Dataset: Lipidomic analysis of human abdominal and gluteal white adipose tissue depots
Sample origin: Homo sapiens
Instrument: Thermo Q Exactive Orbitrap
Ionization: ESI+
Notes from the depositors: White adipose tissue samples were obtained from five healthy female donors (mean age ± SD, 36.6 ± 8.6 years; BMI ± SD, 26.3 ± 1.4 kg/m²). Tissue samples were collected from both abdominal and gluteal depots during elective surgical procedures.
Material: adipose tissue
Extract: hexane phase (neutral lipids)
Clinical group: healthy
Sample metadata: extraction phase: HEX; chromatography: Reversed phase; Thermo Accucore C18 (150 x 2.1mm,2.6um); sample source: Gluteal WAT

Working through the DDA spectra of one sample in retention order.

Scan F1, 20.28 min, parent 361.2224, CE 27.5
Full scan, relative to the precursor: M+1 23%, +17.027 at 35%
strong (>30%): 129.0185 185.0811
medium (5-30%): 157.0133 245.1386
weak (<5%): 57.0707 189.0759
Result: Neutral formula C18H32O7 ([M+H]+); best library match Tributyl citrate, SMILES CCCCOC(=O)CC(O)(CC(=O)OCCCC)C(=O)OCCCC.
Fragment ions: m/z 57.0707 C4H9+ (piece *CCCC); m/z 129.0185 C5H5O4+; m/z 157.0133 C6H5O5+; m/z 185.0811 C9H13O4+

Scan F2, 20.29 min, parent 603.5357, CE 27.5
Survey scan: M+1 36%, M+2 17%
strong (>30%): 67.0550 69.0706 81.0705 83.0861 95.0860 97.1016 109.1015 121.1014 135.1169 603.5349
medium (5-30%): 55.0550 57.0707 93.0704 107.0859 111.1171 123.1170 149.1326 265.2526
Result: Composition C39H71O4+; not identified further. Class: Glycerolipids.
Fragment ions: m/z 55.0550 C4H7+; m/z 57.0707 C4H9+; m/z 67.0550 C5H7+; m/z 69.0706 C5H9+; m/z 81.0705 C6H9+; m/z 83.0861 C6H11+; m/z 93.0704 C7H9+; m/z 95.0860 C7H11+; m/z 97.1016 C7H13+; m/z 107.0859 C8H11+; m/z 109.1015 C8H13+; m/z 111.1171 C8H15+; m/z 603.5349 C39H71O4+ precursor

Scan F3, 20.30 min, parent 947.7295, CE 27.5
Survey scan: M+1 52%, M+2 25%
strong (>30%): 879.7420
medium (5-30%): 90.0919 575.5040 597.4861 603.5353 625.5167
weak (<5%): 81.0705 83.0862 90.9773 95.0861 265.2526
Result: No confident match or formula.

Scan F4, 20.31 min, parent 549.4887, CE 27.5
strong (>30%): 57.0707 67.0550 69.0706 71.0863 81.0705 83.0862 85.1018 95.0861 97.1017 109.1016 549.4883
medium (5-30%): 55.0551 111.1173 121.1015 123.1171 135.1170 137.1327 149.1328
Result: Composition C35H65O4+; not identified further. Class: Glycerolipids.
Fragment ions: m/z 55.0551 C4H7+; m/z 57.0707 C4H9+; m/z 67.0550 C5H7+; m/z 69.0706 C5H9+; m/z 71.0863 C5H11+; m/z 81.0705 C6H9+; m/z 83.0862 C6H11+; m/z 85.1018 C6H13+; m/z 95.0861 C7H11+; m/z 97.1017 C7H13+; m/z 109.1016 C8H13+; m/z 111.1173 C8H15+; m/z 137.1327 C10H17+; m/z 549.4883 C35H65O4+ precursor

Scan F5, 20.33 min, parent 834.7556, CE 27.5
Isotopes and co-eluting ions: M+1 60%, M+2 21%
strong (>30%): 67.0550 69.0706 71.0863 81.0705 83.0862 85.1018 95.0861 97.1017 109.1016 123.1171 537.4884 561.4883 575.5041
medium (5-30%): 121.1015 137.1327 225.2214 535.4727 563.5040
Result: Level 3: TG 49:2 | C52H96O6 | [M+NH4]+. Only the total of carbons and double bonds is known.
Fragment ions: m/z 67.0550 C5H7+; m/z 69.0706 C5H9+; m/z 71.0863 C5H11+; m/z 81.0705 C6H9+; m/z 83.0862 C6H11+; m/z 85.1018 C6H13+; m/z 95.0861 C7H11+; m/z 97.1017 C7H13+; m/z 109.1016 C8H13+; m/z 137.1327 C10H17+; m/z 225.2214 C15H29O+; m/z 535.4727 C34H63O4+; m/z 537.4884 C34H65O4+; m/z 561.4883 C36H65O4+; m/z 563.5040 C36H67O4+; m/z 575.5041 C37H67O4+

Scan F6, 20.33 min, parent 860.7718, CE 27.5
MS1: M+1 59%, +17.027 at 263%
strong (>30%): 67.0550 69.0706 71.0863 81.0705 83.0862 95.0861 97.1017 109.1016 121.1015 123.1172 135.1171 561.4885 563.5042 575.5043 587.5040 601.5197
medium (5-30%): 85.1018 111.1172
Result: Level 3: TG 51:3 | C54H98O6 | [M+NH4]+. Sum composition; the individual chains are not resolved.
Fragment ions: m/z 67.0550 C5H7+; m/z 69.0706 C5H9+; m/z 71.0863 C5H11+; m/z 81.0705 C6H9+; m/z 83.0862 C6H11+; m/z 85.1018 C6H13+; m/z 95.0861 C7H11+; m/z 97.1017 C7H13+; m/z 109.1016 C8H13+; m/z 111.1172 C8H15+; m/z 561.4885 C36H65O4+; m/z 563.5042 C36H67O4+; m/z 575.5043 C37H67O4+; m/z 587.5040 C38H67O4+; m/z 601.5197 C39H69O4+

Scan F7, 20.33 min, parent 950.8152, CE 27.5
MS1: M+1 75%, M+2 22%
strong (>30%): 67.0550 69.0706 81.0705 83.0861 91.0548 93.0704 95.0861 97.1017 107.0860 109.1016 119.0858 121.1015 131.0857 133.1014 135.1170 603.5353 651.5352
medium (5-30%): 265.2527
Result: [M+NH4]+ of TG 58:7, C61H104O6 (rule-based lipid annotation).
Fragment ions: m/z 67.0550 C5H7+; m/z 69.0706 C5H9+; m/z 81.0705 C6H9+; m/z 83.0861 C6H11+; m/z 91.0548 C7H7+; m/z 93.0704 C7H9+; m/z 95.0861 C7H11+; m/z 97.1017 C7H13+; m/z 107.0860 C8H11+; m/z 109.1016 C8H13+; m/z 119.0858 C9H11+; m/z 131.0857 C10H11+; m/z 133.1014 C10H13+; m/z 265.2527 C18H33O+; m/z 603.5353 C39H71O4+; m/z 651.5352 C43H71O4+

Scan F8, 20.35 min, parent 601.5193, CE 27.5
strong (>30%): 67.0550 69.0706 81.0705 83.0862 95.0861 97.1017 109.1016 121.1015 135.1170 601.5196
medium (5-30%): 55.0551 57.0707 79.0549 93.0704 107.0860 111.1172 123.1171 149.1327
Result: Composition C39H69O4+; not identified further. Class: Glycerolipids.
Fragment ions: m/z 55.0551 C4H7+; m/z 57.0707 C4H9+; m/z 67.0550 C5H7+; m/z 69.0706 C5H9+; m/z 79.0549 C6H7+; m/z 81.0705 C6H9+; m/z 83.0862 C6H11+; m/z 93.0704 C7H9+; m/z 95.0861 C7H11+; m/z 97.1017 C7H13+; m/z 107.0860 C8H11+; m/z 109.1016 C8H13+; m/z 111.1172 C8H15+; m/z 601.5196 C39H69O4+ precursor

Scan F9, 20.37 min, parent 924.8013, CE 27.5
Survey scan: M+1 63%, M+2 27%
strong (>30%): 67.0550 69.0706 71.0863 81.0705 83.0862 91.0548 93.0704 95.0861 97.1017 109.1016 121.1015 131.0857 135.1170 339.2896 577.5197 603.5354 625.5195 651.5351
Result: Lipid: TG 56:6 (C59H102O6, [M+NH4]+). Only the total of carbons and double bonds is known.
Fragment ions: m/z 67.0550 C5H7+; m/z 69.0706 C5H9+; m/z 71.0863 C5H11+; m/z 81.0705 C6H9+; m/z 83.0862 C6H11+; m/z 91.0548 C7H7+; m/z 93.0704 C7H9+; m/z 95.0861 C7H11+; m/z 97.1017 C7H13+; m/z 109.1016 C8H13+; m/z 131.0857 C10H11+; m/z 339.2896 C21H39O3+; m/z 577.5197 C37H69O4+; m/z 603.5354 C39H71O4+; m/z 625.5195 C41H69O4+; m/z 651.5351 C43H71O4+

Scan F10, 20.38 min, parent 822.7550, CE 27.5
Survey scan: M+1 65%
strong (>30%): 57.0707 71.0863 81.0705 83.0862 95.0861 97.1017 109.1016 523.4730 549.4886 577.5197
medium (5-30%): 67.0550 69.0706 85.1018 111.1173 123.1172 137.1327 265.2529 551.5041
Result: Level 3: TG 48:1 | C51H96O6 | [M+NH4]+. Sum composition; the individual chains are not resolved.
Fragment ions: m/z 57.0707 C4H9+; m/z 67.0550 C5H7+; m/z 69.0706 C5H9+; m/z 71.0863 C5H11+; m/z 81.0705 C6H9+; m/z 83.0862 C6H11+; m/z 85.1018 C6H13+; m/z 95.0861 C7H11+; m/z 97.1017 C7H13+; m/z 109.1016 C8H13+; m/z 111.1173 C8H15+; m/z 137.1327 C10H17+; m/z 265.2529 C18H33O+; m/z 523.4730 C33H63O4+; m/z 549.4886 C35H65O4+; m/z 551.5041 C35H67O4+; m/z 577.5197 C37H69O4+

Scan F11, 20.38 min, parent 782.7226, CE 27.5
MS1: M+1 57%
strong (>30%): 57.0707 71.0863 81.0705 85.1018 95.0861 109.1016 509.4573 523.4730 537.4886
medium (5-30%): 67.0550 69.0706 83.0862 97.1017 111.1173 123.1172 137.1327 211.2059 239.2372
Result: triacylglycerol; TG 45:0; C48H92O6; [M+NH4]+. Only the total of carbons and double bonds is known.
Fragment ions: m/z 57.0707 C4H9+; m/z 67.0550 C5H7+; m/z 69.0706 C5H9+; m/z 71.0863 C5H11+; m/z 81.0705 C6H9+; m/z 83.0862 C6H11+; m/z 85.1018 C6H13+; m/z 95.0861 C7H11+; m/z 97.1017 C7H13+; m/z 109.1016 C8H13+; m/z 111.1173 C8H15+; m/z 137.1327 C10H17+; m/z 211.2059 C14H27O+; m/z 239.2372 C16H31O+; m/z 509.4573 C32H61O4+; m/z 523.4730 C33H63O4+; m/z 537.4886 C34H65O4+

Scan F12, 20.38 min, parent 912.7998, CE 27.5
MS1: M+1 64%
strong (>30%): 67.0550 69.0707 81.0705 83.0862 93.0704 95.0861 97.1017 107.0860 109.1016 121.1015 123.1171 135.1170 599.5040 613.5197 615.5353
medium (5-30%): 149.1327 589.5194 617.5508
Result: [M+NH4]+ of TG 55:5, C58H102O6 (rule-based lipid annotation). Sum composition; the individual chains are not resolved.
Fragment ions: m/z 67.0550 C5H7+; m/z 69.0707 C5H9+; m/z 81.0705 C6H9+; m/z 83.0862 C6H11+; m/z 93.0704 C7H9+; m/z 95.0861 C7H11+; m/z 97.1017 C7H13+; m/z 107.0860 C8H11+; m/z 109.1016 C8H13+; m/z 589.5194 C38H69O4+; m/z 599.5040 C39H67O4+; m/z 613.5197 C40H69O4+; m/z 615.5353 C40H71O4+; m/z 617.5508 C40H73O4+

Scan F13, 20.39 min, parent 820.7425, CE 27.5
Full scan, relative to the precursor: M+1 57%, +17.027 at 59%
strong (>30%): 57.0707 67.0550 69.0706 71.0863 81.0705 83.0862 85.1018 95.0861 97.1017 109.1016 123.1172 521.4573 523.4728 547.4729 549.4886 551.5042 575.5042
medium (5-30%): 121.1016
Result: [M+NH4]+ of TG 48:2, C51H94O6 (rule-based lipid annotation).
Fragment ions: m/z 57.0707 C4H9+; m/z 67.0550 C5H7+; m/z 69.0706 C5H9+; m/z 71.0863 C5H11+; m/z 81.0705 C6H9+; m/z 83.0862 C6H11+; m/z 85.1018 C6H13+; m/z 95.0861 C7H11+; m/z 97.1017 C7H13+; m/z 109.1016 C8H13+; m/z 521.4573 C33H61O4+; m/z 523.4728 C33H63O4+; m/z 547.4729 C35H63O4+; m/z 549.4886 C35H65O4+; m/z 551.5042 C35H67O4+; m/z 575.5042 C37H67O4+

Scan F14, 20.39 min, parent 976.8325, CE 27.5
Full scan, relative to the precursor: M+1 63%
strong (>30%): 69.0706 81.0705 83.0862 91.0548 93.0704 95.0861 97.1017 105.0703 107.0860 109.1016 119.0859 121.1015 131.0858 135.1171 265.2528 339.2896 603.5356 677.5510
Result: triacylglycerol; TG 60:8; C63H106O6; [M+NH4]+. Only the total of carbons and double bonds is known.
Fragment ions: m/z 69.0706 C5H9+; m/z 81.0705 C6H9+; m/z 83.0862 C6H11+; m/z 91.0548 C7H7+; m/z 93.0704 C7H9+; m/z 95.0861 C7H11+; m/z 97.1017 C7H13+; m/z 105.0703 C8H9+; m/z 107.0860 C8H11+; m/z 109.1016 C8H13+; m/z 119.0859 C9H11+; m/z 131.0858 C10H11+; m/z 265.2528 C18H33O+; m/z 339.2896 C21H39O3+; m/z 603.5356 C39H71O4+; m/z 677.5510 C45H73O4+

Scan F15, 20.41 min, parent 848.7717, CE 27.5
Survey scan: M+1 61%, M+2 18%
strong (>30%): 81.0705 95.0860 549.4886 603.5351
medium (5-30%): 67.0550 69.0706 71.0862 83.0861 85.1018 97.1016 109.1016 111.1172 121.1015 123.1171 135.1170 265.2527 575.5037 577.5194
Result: triacylglycerol; TG 50:2; C53H98O6; [M+NH4]+. Sum composition; the individual chains are not resolved.
Fragment ions: m/z 67.0550 C5H7+; m/z 69.0706 C5H9+; m/z 71.0862 C5H11+; m/z 81.0705 C6H9+; m/z 83.0861 C6H11+; m/z 85.1018 C6H13+; m/z 95.0860 C7H11+; m/z 97.1016 C7H13+; m/z 109.1016 C8H13+; m/z 111.1172 C8H15+; m/z 265.2527 C18H33O+; m/z 549.4886 C35H65O4+; m/z 575.5037 C37H67O4+; m/z 577.5194 C37H69O4+; m/z 603.5351 C39H71O4+

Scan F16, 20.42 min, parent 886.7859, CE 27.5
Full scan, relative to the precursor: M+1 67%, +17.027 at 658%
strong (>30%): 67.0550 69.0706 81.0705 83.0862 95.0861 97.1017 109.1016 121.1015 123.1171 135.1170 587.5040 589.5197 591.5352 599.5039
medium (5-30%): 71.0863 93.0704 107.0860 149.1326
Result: Level 3: TG 53:4 | C56H100O6 | [M+NH4]+.
Fragment ions: m/z 67.0550 C5H7+; m/z 69.0706 C5H9+; m/z 71.0863 C5H11+; m/z 81.0705 C6H9+; m/z 83.0862 C6H11+; m/z 93.0704 C7H9+; m/z 95.0861 C7H11+; m/z 97.1017 C7H13+; m/z 107.0860 C8H11+; m/z 109.1016 C8H13+; m/z 587.5040 C38H67O4+; m/z 589.5197 C38H69O4+; m/z 591.5352 C38H71O4+; m/z 599.5039 C39H67O4+

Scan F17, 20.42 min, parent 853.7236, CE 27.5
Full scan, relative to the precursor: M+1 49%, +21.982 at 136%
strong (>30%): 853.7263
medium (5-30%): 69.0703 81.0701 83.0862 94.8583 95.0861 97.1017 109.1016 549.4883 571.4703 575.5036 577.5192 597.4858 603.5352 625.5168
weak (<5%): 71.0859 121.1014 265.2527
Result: Likely formula C53H98O6 ([M+Na]+, ion C53H98NaO6+). Class: Glycerolipids.
Fragment ions: m/z 69.0703 C5H9+; m/z 71.0859 C5H11+; m/z 81.0701 C6H9+; m/z 83.0862 C6H11+; m/z 95.0861 C7H11+; m/z 97.1017 C7H13+; m/z 109.1016 C8H13+; m/z 265.2527 C18H33O+; m/z 571.4703 C35H64NaO4+; m/z 577.5192 C35H70NaO4+; m/z 597.4858 C37H66NaO4+; m/z 625.5168 C39H70NaO4+; m/z 853.7263 C53H98NaO6+ precursor

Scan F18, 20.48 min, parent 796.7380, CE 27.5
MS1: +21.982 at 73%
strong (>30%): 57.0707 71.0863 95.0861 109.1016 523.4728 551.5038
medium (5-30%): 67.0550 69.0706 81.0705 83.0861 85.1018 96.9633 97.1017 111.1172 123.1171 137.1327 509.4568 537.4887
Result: Lipid: TG 46:0 (C49H94O6, [M+NH4]+). Only the total of carbons and double bonds is known.
Fragment ions: m/z 57.0707 C4H9+; m/z 67.0550 C5H7+; m/z 69.0706 C5H9+; m/z 71.0863 C5H11+; m/z 81.0705 C6H9+; m/z 83.0861 C6H11+; m/z 85.1018 C6H13+; m/z 95.0861 C7H11+; m/z 97.1017 C7H13+; m/z 109.1016 C8H13+; m/z 111.1172 C8H15+; m/z 137.1327 C10H17+; m/z 509.4568 C32H61O4+; m/z 523.4728 C33H63O4+; m/z 537.4887 C34H65O4+; m/z 551.5038 C35H67O4+

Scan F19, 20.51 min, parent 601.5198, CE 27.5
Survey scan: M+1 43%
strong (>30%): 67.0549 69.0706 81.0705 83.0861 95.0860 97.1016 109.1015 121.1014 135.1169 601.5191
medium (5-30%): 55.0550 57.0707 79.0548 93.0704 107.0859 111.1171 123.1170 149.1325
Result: Composition C39H69O4+; not identified further.
Fragment ions: m/z 55.0550 C4H7+; m/z 57.0707 C4H9+; m/z 67.0549 C5H7+; m/z 69.0706 C5H9+; m/z 79.0548 C6H7+; m/z 81.0705 C6H9+; m/z 83.0861 C6H11+; m/z 93.0704 C7H9+; m/z 95.0860 C7H11+; m/z 97.1016 C7H13+; m/z 107.0859 C8H11+; m/z 109.1015 C8H13+; m/z 111.1171 C8H15+; m/z 601.5191 C39H69O4+ precursor

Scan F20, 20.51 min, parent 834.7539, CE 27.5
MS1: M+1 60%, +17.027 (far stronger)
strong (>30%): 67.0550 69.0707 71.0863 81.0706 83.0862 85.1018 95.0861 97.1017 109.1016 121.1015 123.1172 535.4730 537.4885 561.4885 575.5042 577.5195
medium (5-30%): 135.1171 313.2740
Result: [M+NH4]+ of TG 49:2, C52H96O6 (rule-based lipid annotation). Only the total of carbons and double bonds is known.
Fragment ions: m/z 67.0550 C5H7+; m/z 69.0707 C5H9+; m/z 71.0863 C5H11+; m/z 81.0706 C6H9+; m/z 83.0862 C6H11+; m/z 85.1018 C6H13+; m/z 95.0861 C7H11+; m/z 97.1017 C7H13+; m/z 109.1016 C8H13+; m/z 313.2740 C19H37O3+; m/z 535.4730 C34H63O4+; m/z 537.4885 C34H65O4+; m/z 561.4885 C36H65O4+; m/z 575.5042 C37H67O4+; m/z 577.5195 C37H69O4+

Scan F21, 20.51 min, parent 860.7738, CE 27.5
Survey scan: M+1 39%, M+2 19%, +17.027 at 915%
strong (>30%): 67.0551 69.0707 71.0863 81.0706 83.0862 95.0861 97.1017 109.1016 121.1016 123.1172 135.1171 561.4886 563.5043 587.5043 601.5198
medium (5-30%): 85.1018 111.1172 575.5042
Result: triacylglycerol; TG 51:3; C54H98O6; [M+NH4]+.
Fragment ions: m/z 67.0551 C5H7+; m/z 69.0707 C5H9+; m/z 71.0863 C5H11+; m/z 81.0706 C6H9+; m/z 83.0862 C6H11+; m/z 85.1018 C6H13+; m/z 95.0861 C7H11+; m/z 97.1017 C7H13+; m/z 109.1016 C8H13+; m/z 111.1172 C8H15+; m/z 561.4886 C36H65O4+; m/z 563.5043 C36H67O4+; m/z 575.5042 C37H67O4+; m/z 587.5043 C38H67O4+; m/z 601.5198 C39H69O4+

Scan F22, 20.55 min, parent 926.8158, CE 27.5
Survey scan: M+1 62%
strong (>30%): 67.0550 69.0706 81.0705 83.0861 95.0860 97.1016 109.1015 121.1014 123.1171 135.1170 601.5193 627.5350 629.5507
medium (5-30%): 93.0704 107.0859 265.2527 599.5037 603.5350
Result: Level 3: TG 56:5 | C59H104O6 | [M+NH4]+.
Fragment ions: m/z 67.0550 C5H7+; m/z 69.0706 C5H9+; m/z 81.0705 C6H9+; m/z 83.0861 C6H11+; m/z 93.0704 C7H9+; m/z 95.0860 C7H11+; m/z 97.1016 C7H13+; m/z 107.0859 C8H11+; m/z 109.1015 C8H13+; m/z 599.5037 C39H67O4+; m/z 601.5193 C39H69O4+; m/z 603.5350 C39H71O4+; m/z 627.5350 C41H71O4+; m/z 629.5507 C41H73O4+

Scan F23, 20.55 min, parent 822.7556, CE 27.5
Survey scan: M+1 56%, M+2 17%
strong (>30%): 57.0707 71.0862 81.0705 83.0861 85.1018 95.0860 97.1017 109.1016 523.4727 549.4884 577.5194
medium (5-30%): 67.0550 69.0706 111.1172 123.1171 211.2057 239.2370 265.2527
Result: Lipid: TG 48:1 (C51H96O6, [M+NH4]+). Sum composition; the individual chains are not resolved.
Fragment ions: m/z 57.0707 C4H9+; m/z 67.0550 C5H7+; m/z 69.0706 C5H9+; m/z 71.0862 C5H11+; m/z 81.0705 C6H9+; m/z 83.0861 C6H11+; m/z 85.1018 C6H13+; m/z 95.0860 C7H11+; m/z 97.1017 C7H13+; m/z 109.1016 C8H13+; m/z 111.1172 C8H15+; m/z 211.2057 C14H27O+; m/z 239.2370 C16H31O+; m/z 265.2527 C18H33O+; m/z 523.4727 C33H63O4+; m/z 549.4884 C35H65O4+; m/z 577.5194 C37H69O4+

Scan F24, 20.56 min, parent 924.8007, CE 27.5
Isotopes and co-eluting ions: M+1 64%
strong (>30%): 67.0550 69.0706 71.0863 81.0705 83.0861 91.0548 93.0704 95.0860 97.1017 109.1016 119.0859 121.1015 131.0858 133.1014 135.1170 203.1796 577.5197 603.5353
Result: [M+NH4]+ of TG 56:6, C59H102O6 (rule-based lipid annotation). Sum composition; the individual chains are not resolved.
Fragment ions: m/z 67.0550 C5H7+; m/z 69.0706 C5H9+; m/z 71.0863 C5H11+; m/z 81.0705 C6H9+; m/z 83.0861 C6H11+; m/z 91.0548 C7H7+; m/z 93.0704 C7H9+; m/z 95.0860 C7H11+; m/z 97.1017 C7H13+; m/z 109.1016 C8H13+; m/z 119.0859 C9H11+; m/z 131.0858 C10H11+; m/z 133.1014 C10H13+; m/z 203.1796 C15H23+; m/z 577.5197 C37H69O4+; m/z 603.5353 C39H71O4+

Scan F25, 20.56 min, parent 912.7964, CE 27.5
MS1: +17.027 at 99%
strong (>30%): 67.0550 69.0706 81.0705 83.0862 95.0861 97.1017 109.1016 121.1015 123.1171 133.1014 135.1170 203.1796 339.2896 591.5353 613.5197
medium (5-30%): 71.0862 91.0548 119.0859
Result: Composition C56H107NNaO6+; not identified further. This ion alone may not settle the call.
Fragment ions: m/z 67.0550 C5H7+; m/z 69.0706 C5H9+; m/z 71.0862 C5H11+; m/z 81.0705 C6H9+; m/z 83.0862 C6H11+; m/z 91.0548 C7H7+; m/z 95.0861 C7H11+; m/z 97.1017 C7H13+; m/z 109.1016 C8H13+; m/z 119.0859 C9H11+; m/z 133.1014 C10H13+; m/z 203.1796 C15H23+; m/z 613.5197 C38H70NaO4+

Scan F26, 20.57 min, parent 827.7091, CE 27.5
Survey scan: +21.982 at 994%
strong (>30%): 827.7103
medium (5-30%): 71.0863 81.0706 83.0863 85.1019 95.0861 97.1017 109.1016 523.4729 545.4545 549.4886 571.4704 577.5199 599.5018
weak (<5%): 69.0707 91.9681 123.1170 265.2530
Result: Likely formula C51H96O6 ([M+Na]+, ion C51H96NaO6+).
Fragment ions: m/z 69.0707 C5H9+; m/z 71.0863 C5H11+; m/z 81.0706 C6H9+; m/z 83.0863 C6H11+; m/z 85.1019 C6H13+; m/z 95.0861 C7H11+; m/z 97.1017 C7H13+; m/z 109.1016 C8H13+; m/z 265.2530 C18H33O+; m/z 545.4545 C33H62NaO4+; m/z 571.4704 C35H64NaO4+; m/z 599.5018 C37H68NaO4+; m/z 827.7103 C51H96NaO6+ precursor

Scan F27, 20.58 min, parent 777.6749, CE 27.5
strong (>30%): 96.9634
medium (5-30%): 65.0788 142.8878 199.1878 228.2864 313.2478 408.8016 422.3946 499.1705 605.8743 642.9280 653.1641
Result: No confident match or formula.

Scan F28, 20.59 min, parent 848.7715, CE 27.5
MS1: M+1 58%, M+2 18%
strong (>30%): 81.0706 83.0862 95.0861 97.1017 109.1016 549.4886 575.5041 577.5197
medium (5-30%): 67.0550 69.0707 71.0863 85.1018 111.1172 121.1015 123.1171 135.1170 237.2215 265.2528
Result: triacylglycerol; TG 50:2; C53H98O6; [M+NH4]+. Sum composition; the individual chains are not resolved.
Fragment ions: m/z 67.0550 C5H7+; m/z 69.0707 C5H9+; m/z 71.0863 C5H11+; m/z 81.0706 C6H9+; m/z 83.0862 C6H11+; m/z 85.1018 C6H13+; m/z 95.0861 C7H11+; m/z 97.1017 C7H13+; m/z 109.1016 C8H13+; m/z 111.1172 C8H15+; m/z 237.2215 C16H29O+; m/z 265.2528 C18H33O+; m/z 549.4886 C35H65O4+; m/z 575.5041 C37H67O4+; m/z 577.5197 C37H69O4+

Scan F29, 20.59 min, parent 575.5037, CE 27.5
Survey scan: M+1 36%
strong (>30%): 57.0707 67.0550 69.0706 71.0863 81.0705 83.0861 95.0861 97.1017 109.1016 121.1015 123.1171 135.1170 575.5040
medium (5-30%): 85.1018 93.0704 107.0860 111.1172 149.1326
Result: Composition C37H67O4+; not identified further.
Fragment ions: m/z 57.0707 C4H9+; m/z 67.0550 C5H7+; m/z 69.0706 C5H9+; m/z 71.0863 C5H11+; m/z 81.0705 C6H9+; m/z 83.0861 C6H11+; m/z 85.1018 C6H13+; m/z 93.0704 C7H9+; m/z 95.0861 C7H11+; m/z 97.1017 C7H13+; m/z 107.0860 C8H11+; m/z 109.1016 C8H13+; m/z 111.1172 C8H15+; m/z 575.5040 C37H67O4+ precursor
